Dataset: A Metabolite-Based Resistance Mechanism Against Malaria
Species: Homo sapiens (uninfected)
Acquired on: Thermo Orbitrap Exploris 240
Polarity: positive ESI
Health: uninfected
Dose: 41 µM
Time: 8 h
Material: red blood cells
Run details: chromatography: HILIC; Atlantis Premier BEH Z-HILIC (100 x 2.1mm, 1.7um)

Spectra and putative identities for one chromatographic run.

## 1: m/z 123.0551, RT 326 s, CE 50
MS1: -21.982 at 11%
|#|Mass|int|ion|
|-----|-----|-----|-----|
|1|46.006|4||
|2|46.948|4||
|3|76.094|8||
|4|80.049|25|C5H6N+|
|5|123.055|100|C6H7N2O+ (precursor)|
-> Ion C6H7N2O+, likely [M+H]+ of C6H6N2O; structure open.
Possible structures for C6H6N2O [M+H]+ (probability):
43% Nicotinamide, NC(=O)c1cccnc1
10% Isonicotinamide, NC(=O)c1ccncc1
8% 4H-pyrrolo[1,2-e][1,2,5]oxadiazine, C1=NOc2cccn2C1
39% none of these

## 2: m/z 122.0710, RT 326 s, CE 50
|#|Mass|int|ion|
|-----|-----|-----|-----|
|1|42.034|55|C2H4N+|
|2|81.045|100|C4H5N2+|
|3|122.071|86|C6H8N3+ (precursor)|
-> Ion formula C6H8N3+; adduct and structure open.

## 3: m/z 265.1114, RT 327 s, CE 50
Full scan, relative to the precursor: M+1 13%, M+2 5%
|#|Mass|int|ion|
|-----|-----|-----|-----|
|1|81.045|15|C4H5N2+|
|2|122.071|100|C6H8N3+|
|3|144.048|24|C6H10NOS+|
-> Ion formula C12H17N4OS+; adduct and structure open.

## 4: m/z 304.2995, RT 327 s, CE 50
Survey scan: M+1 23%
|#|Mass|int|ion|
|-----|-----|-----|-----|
|1|58.065|39|C3H8N+|
|2|91.054|100|C7H7+|
|3|212.237|24|C14H30N+|
|4|304.300|55|C21H38N+ (precursor)|
-> Benzododecinium, CCCCCCCCCCCC[N+](C)(C)Cc1ccccc1 or a close isomer (C21H38N, [M]+).
Possible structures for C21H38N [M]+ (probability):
97% Benzododecinium, CCCCCCCCCCCC[N+](C)(C)Cc1ccccc1
3% none of these

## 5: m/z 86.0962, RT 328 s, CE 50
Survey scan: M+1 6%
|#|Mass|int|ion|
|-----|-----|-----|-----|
|1|41.038|10|C3H5+|
|2|42.034|2|C2H4N+|
|3|44.049|51|C2H6N+|
|4|57.057|9||
|5|58.065|4|C3H8N+|
|6|69.070|51|C5H9+|
|7|86.096|100|C5H12N+ (precursor)|
-> Ion formula C5H12N+; adduct and structure open.

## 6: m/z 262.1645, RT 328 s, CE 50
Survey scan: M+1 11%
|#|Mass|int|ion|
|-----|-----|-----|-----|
|1|59.049|17|C3H7O+|
|2|60.081|11|C3H10N+|
|3|85.028|100|C4H5O2+|
|4|145.049|10|C6H9O4+|
|5|262.164|19|C12H24NO5+ (precursor)|
-> acylcarnitine; CAR 5:0;O; C12H23NO5; [M+H]+.

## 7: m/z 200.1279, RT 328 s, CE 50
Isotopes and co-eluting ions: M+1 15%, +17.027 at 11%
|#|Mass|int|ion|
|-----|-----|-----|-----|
|1|58.065|5|C3H8N+|
|2|88.076|5|C4H10NO+|
|3|95.049|9|C6H7O+|
|4|128.107|9|C7H14NO+|
|5|182.117|9|C10H16NO2+|
|6|200.128|100|C10H18NO3+ (precursor)|
-> Ion formula C10H18NO3+; adduct and structure open.

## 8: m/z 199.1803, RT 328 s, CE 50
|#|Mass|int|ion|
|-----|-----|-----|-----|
|1|51.942|23||
|2|74.096|100|C4H12N+|
|3|100.076|26|C5H10NO+|
|4|199.181|23|C11H23N2O+ (precursor)|
-> Ion C11H23N2O+, likely [M+H]+ of C11H22N2O; structure open.
Possible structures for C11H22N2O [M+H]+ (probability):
44% 3-cyclohexyl-1,1-diethylurea, CCN(CC)C(=O)NC1CCCCC1
56% none of these

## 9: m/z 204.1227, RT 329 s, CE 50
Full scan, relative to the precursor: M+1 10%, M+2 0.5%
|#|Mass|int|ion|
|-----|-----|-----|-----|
|1|60.081|14|C3H10N+ protonated trimethylamine|
|2|85.028|100|C4H5O2+ acylcarnitine marker|
|3|145.049|6|C6H9O4+|
|4|204.123|17|C9H18NO4+ (precursor)|
-> C9H17NO4, seen as [M+H]+. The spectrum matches Acetylcarnitine, CC(=O)OC(CC(=O)[O-])C[N+](C)(C)C (MSI level 2). Lipid shorthand: CAR 2:0.

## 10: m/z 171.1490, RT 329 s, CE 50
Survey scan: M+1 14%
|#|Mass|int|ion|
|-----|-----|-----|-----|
|1|46.065|100|C2H8N+|
|2|46.982|33||
|3|55.054|37|C4H7+|
|4|72.045|91|C3H6NO+|
|5|89.071|80|C3H9N2O+|
|6|171.150|50|C9H19N2O+ (precursor)|
-> 3-Cyclohexyl-1,1-dimethylurea, CN(C)C(=O)NC1CCCCC1; C9H18N2O, [M+H]+. No standard was run.
Possible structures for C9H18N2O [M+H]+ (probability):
91% 3-Cyclohexyl-1,1-dimethylurea, CN(C)C(=O)NC1CCCCC1
9% none of these

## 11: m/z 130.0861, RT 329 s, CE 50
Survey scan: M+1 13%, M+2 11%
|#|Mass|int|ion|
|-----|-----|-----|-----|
|1|57.070|21|C4H9+|
|2|74.096|11|C4H12N+|
|3|84.081|100|C5H10N+|
|4|130.086|30|C6H12NO2+ (precursor)|
-> Ion C6H12NO2+, likely [M+H]+ of C6H11NO2; structure open.

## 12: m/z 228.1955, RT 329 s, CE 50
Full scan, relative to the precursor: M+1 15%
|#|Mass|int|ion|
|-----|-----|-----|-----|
|1|67.054|52|C5H7+|
|2|81.070|50|C6H9+|
|3|95.085|100|C7H11+|
|4|139.960|60||
-> Ion formula C13H26NO2+; adduct and structure open.

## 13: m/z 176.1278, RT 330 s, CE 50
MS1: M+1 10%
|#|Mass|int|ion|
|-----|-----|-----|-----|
|1|43.018|9|C2H3O+|
|2|57.034|7|C3H5O+|
|3|60.081|59|C3H10N+|
|4|71.049|16|C4H7O+|
|5|75.044|9|C3H7O2+|
|6|85.028|76|C4H5O2+|
|7|117.055|34|C5H9O3+|
|8|176.128|100|C8H18NO3+ (precursor)|
-> Ion formula C8H18NO3+; adduct and structure open.

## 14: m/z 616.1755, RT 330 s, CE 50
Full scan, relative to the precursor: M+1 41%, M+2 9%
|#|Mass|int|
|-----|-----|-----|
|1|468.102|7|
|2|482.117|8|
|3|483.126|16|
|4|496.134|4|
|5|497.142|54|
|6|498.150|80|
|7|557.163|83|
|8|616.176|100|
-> No annotation.

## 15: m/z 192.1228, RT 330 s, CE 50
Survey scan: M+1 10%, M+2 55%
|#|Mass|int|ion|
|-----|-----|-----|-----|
|1|45.034|19|C2H5O+|
|2|58.065|13|C3H8N+|
|3|60.081|25|C3H10N+|
|4|113.839|10||
|5|116.107|11|C6H14NO+|
|6|146.117|16|C7H16NO2+|
|7|192.123|100|C8H18NO4+ (precursor)|
-> Ion formula C8H18NO4+; adduct and structure open.

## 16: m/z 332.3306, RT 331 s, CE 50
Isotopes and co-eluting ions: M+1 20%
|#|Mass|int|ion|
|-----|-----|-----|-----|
|1|58.065|41|C3H8N+|
|2|91.054|100|C7H7+|
|3|240.268|23|C16H34N+|
|4|332.331|59|C23H42N+ (precursor)|
-> Benzyl-dimethyl-tetradecylammonium, CCCCCCCCCCCCCC[N+](C)(C)Cc1ccccc1 or a close isomer (C23H42N, [M]+).
Possible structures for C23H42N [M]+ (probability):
97% Benzyl-dimethyl-tetradecylammonium, CCCCCCCCCCCCCC[N+](C)(C)Cc1ccccc1
3% none of these

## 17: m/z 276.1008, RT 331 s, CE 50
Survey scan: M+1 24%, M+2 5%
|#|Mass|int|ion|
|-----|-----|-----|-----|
|1|58.065|17|C3H8N+|
|2|59.073|9||
|3|60.081|11|C3H10N+|
|4|141.012|39|C5H5N2OS+|
|5|179.175|12||
|6|185.061|15|C7H11N3OS+•|
|7|200.085|100|C8H14N3OS+|
|8|232.783|12||
-> Formula C10H17N3O4S ([M+H]+), rings plus double bonds: 4. No structure assigned.

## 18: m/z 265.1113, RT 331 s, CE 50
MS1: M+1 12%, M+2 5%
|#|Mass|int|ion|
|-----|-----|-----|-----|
|1|81.045|14|C4H5N2+|
|2|122.071|100|C6H8N3+ (piece *Cc1cnc(C)[nH]c1=N)|
|3|144.048|25|C6H10NOS+|
-> Putatively Thiamine (C12H17N4OS, [M]+): N=c1[nH]c(C)ncc1C[n+]1csc(CCO)c1C

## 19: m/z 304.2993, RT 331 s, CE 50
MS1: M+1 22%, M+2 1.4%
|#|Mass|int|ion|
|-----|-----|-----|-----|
|1|58.065|35|C3H8N+|
|2|91.054|100|C7H7+|
|3|212.237|23|C14H30N+|
|4|304.299|52|C21H38N+ (precursor)|
-> Benzododecinium, CCCCCCCCCCCC[N+](C)(C)Cc1ccccc1 or a close isomer (C21H38N, [M]+). Class: Benzene and substituted derivatives.
Possible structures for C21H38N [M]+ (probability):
97% Benzododecinium, CCCCCCCCCCCC[N+](C)(C)Cc1ccccc1
3% none of these

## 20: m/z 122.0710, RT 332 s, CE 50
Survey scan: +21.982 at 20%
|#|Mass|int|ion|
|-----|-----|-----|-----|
|1|42.034|61|C2H4N+|
|2|81.044|91|C4H5N2+|
|3|122.071|100|C6H8N3+ (precursor)|
-> Ion formula C6H8N3+; adduct and structure open.

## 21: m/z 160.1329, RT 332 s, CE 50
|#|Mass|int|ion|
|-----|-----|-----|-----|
|1|55.054|43|C4H7+|
|2|60.081|70|C3H10N+|
|3|101.060|70|C5H9O2+|
|4|160.133|100|C8H18NO2+ (precursor)|
-> Ion formula C8H18NO2+; adduct and structure open.

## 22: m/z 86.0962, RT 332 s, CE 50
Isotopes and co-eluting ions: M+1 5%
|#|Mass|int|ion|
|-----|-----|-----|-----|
|1|41.039|11|C3H5+|
|2|42.034|2|C2H4N+|
|3|44.049|51|C2H6N+|
|4|57.057|9||
|5|58.065|4|C3H8N+|
|6|69.070|54|C5H9+|
|7|86.096|100|C5H12N+ (precursor)|
-> Ion formula C5H12N+; adduct and structure open.

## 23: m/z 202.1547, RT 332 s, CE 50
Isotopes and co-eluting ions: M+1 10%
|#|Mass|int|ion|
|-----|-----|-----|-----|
|1|58.065|7|C3H8N+|
|2|102.091|7|C5H12NO+|
|3|144.102|100|C7H14NO2+|
|4|146.151|6||
|5|166.861|7||
-> Ion formula C9H20N3O2+; adduct and structure open.

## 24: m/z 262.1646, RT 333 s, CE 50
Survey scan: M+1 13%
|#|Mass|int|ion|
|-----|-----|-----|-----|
|1|59.049|14|C3H7O+|
|2|60.081|8|C3H10N+|
|3|65.884|5||
|4|85.028|100|C4H5O2+|
|5|145.050|12|C6H9O4+|
|6|219.917|5||
|7|256.288|6||
|8|262.165|16|C12H24NO5+ (precursor)|
-> Lipid: CAR 5:0;O (C12H23NO5, [M+H]+). The places of the oxygens and of any double bond are not determined.

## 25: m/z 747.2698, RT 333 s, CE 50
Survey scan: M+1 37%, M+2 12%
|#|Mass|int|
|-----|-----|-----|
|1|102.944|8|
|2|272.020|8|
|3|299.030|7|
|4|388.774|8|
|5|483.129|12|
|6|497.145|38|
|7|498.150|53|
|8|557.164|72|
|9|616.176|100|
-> No annotation.
